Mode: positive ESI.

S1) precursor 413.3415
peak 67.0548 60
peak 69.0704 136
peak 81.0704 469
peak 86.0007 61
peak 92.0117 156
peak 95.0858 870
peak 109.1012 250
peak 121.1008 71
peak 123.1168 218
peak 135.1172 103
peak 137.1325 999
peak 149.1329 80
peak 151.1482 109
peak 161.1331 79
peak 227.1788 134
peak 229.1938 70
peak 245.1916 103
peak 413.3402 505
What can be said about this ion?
Composition C28H45O2+; not identified further. It comes off at 5.6 min.

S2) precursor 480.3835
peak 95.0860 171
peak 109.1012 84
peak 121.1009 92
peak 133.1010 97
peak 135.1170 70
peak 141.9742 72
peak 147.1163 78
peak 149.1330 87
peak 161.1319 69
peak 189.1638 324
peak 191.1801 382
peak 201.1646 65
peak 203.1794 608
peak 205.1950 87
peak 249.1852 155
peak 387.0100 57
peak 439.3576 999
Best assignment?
Tentative composition C32H50NO2+. It comes off at 5.7 min.

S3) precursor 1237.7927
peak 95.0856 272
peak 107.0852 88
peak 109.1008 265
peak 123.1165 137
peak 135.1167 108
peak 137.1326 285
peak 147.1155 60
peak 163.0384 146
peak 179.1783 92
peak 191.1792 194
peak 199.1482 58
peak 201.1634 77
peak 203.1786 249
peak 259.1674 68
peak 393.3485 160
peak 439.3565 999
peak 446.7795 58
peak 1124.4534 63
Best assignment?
Likely formula C78H108O12 ([M+H]+, ion C78H109O12+). Class: Carboxylic acids and derivatives. It comes off at 5.7 min.

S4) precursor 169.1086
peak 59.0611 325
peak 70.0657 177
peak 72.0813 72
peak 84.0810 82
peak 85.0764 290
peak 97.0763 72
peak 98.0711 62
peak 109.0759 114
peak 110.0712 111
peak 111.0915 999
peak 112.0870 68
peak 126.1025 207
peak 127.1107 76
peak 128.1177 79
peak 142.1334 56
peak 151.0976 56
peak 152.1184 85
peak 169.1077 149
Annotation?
Composition C7H13N4O+; not identified further. It comes off at 6.3 min.

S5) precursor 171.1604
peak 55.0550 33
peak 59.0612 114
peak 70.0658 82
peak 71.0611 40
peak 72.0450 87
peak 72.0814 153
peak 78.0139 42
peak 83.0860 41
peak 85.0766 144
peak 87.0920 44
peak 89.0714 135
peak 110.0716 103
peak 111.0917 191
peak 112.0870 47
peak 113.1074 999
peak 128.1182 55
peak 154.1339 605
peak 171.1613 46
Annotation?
Likely formula C8H18N4 ([M+H]+, ion C8H19N4+). It comes off at 6.6 min.

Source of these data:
Instrument: LTQ Orbitrap
Sample: run type: standard; method: pos ionization mode, LTQ Orbitrap; material: pure plant-derived natural compound
Project: MSMS-Chooser-[PF017796-01]
MassIVE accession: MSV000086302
